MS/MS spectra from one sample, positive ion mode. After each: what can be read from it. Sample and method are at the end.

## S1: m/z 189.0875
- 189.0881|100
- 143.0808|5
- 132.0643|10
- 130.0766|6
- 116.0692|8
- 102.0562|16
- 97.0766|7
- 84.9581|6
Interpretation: Ion C7H13N2O4+, likely [M+H]+ of C7H12N2O4; structure open. tR 30 s.
Chance of each structure for C7H12N2O4 [M+H]+: glycyl-hydroxyproline, NCC(=O)N1CC(O)CC1C(=O)O, p=0.10; 2-(methyliminomethylamino)pentanedioic acid, CN=CNC(CCC(=O)O)C(=O)O, p=0.05; none of these, p=0.85
Peak formulas, by exact mass: m/z 97.0766 C5H9N2+ (loss of C2H4O4); m/z 102.0562 C4H8NO2+ (loss of C3H5NO2); m/z 116.0692 C5H10NO2+ (loss of C2H3NO2); m/z 132.0643 C5H10NO3+ (loss of C2H3NO); m/z 143.0808 C6H11N2O2+ (loss of CH2O2); m/z 189.0881 C7H13N2O4+ (precursor)

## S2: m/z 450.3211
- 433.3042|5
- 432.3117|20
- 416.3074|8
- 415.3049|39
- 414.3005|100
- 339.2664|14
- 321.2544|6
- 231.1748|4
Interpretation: Ion formula C26H44NO5+; adduct and structure open. tR 228 s.
Peak formulas, by exact mass: m/z 231.1748 C16H23O+; m/z 321.2544 C24H33+; m/z 339.2664 C24H35O+; m/z 414.3005 C26H40NO3+ (loss of 2 H2O); m/z 432.3117 C26H42NO4+ (loss of H2O)

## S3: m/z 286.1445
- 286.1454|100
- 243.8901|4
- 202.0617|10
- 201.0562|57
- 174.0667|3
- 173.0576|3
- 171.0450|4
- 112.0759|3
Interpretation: Ion formula C17H20NO3+; adduct and structure open. tR 234 s.
Peak formulas, by exact mass: m/z 112.0759 C6H10NO+; m/z 171.0450 C11H7O2+; m/z 201.0562 C12H9O3+ (loss of C5H11N); m/z 286.1454 C17H20NO3+ (precursor)

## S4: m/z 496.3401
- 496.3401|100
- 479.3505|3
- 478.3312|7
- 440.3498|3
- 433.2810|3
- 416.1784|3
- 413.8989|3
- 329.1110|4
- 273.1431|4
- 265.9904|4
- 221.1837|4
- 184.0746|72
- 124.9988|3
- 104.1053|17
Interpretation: Ion formula C24H51NO7P+; adduct and structure open. tR 262 s.
Peak formulas, by exact mass: m/z 104.1053 C5H14NO+; m/z 124.9988 C2H6O4P+; m/z 440.3498 C22H51NO5P+ (loss of C2O2); m/z 478.3312 C24H49NO6P+ (loss of H2O); m/z 496.3401 C24H51NO7P+ (precursor)

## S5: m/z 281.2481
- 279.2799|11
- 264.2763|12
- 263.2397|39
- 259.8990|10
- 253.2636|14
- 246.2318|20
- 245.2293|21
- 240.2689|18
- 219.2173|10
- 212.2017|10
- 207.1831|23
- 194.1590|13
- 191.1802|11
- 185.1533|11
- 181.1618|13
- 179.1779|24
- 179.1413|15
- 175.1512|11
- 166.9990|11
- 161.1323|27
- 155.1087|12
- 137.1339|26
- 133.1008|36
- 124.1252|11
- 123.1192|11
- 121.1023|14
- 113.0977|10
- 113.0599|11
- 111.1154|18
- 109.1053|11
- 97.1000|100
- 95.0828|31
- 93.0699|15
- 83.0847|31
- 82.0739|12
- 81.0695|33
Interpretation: Ion formula C18H33O2+; adduct and structure open. tR 314 s.
Peak formulas, by exact mass: m/z 81.0695 C6H9+; m/z 83.0847 C6H11+; m/z 93.0699 C7H9+; m/z 97.1000 C7H13+; m/z 111.1154 C8H15+; m/z 113.0599 C6H9O2+; m/z 113.0977 C7H13O+; m/z 121.1023 C9H13+; m/z 133.1008 C10H13+; m/z 137.1339 C10H17+; m/z 155.1087 C9H15O2+; m/z 179.1413 C12H19O+; m/z 179.1779 C13H23+; m/z 185.1533 C11H21O2+ (loss of C7H12); m/z 191.1802 C14H23+ (loss of C4H10O2); m/z 245.2293 C18H29+ (loss of 2 H2O); m/z 263.2397 C18H31O+ (loss of H2O)

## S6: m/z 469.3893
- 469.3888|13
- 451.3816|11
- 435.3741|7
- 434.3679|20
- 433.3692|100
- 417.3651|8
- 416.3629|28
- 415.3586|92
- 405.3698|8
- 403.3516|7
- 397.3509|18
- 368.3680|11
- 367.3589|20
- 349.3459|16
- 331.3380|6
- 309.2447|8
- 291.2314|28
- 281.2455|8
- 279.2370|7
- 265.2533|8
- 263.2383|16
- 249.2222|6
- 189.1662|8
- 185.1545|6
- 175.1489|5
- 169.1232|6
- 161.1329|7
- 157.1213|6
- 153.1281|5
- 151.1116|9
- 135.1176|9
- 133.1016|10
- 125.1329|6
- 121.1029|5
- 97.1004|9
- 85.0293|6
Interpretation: Ion formula probably C28H53O5+. tR 323 s.
Peak formulas, by exact mass: m/z 85.0293 C4H5O2+; m/z 97.1004 C7H13+; m/z 121.1029 C9H13+; m/z 125.1329 C9H17+; m/z 133.1016 C10H13+; m/z 135.1176 C10H15+; m/z 151.1116 C10H15O+; m/z 153.1281 C10H17O+; m/z 157.1213 C9H17O2+; m/z 161.1329 C12H17+; m/z 169.1232 C10H17O2+; m/z 175.1489 C13H19+; m/z 185.1545 C11H21O2+; m/z 189.1662 C14H21+; m/z 249.2222 C17H29O+; m/z 263.2383 C18H31O+; m/z 265.2533 C18H33O+; m/z 281.2455 C18H33O2+; m/z 309.2447 C19H33O3+; m/z 331.3380 C24H43+; m/z 349.3459 C24H45O+; m/z 367.3589 C24H47O2+; m/z 397.3509 C28H45O+ (loss of H8O4); m/z 405.3698 C27H49O2+ (loss of CH2O2 + H2O); m/z 415.3586 C28H47O2+ (loss of 3 H2O); m/z 433.3692 C28H49O3+ (loss of 2 H2O); m/z 451.3816 C28H51O4+ (loss of H2O); m/z 469.3888 C28H53O5+ (precursor)

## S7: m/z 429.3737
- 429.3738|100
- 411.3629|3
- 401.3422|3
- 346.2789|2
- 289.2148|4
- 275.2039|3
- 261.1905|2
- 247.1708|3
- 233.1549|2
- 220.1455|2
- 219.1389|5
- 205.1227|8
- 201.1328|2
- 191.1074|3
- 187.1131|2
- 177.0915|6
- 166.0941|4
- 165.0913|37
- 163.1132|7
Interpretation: Ion formula C29H49O2+; adduct and structure open. tR 393 s.
Peak formulas, by exact mass: m/z 163.1132 C11H15O+; m/z 165.0913 C10H13O2+; m/z 177.0915 C11H13O2+; m/z 187.1131 C13H15O+; m/z 191.1074 C12H15O2+; m/z 205.1227 C13H17O2+; m/z 219.1389 C14H19O2+; m/z 233.1549 C15H21O2+; m/z 247.1708 C16H23O2+; m/z 275.2039 C18H27O2+; m/z 289.2148 C19H29O2+; m/z 401.3422 C27H45O2+ (loss of C2H4); m/z 411.3629 C29H47O+ (loss of H2O); m/z 429.3738 C29H49O2+ (precursor)

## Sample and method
Sample origin: Homo sapiens
MS platform: maXis
Preparation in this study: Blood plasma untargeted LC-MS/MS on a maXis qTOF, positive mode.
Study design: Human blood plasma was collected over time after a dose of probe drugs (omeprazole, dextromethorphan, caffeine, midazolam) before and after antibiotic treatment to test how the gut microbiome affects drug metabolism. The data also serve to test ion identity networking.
This injection: time: 300 min after dosing; treatment: probe drugs (omeprazole, dextromethorphan, caffeine, midazolam); clinical group: after antibiotics; method: LC-MS/MS positive mode maXis; material: blood plasma
Dataset: INN - Drug Metabolism Blood
Tags: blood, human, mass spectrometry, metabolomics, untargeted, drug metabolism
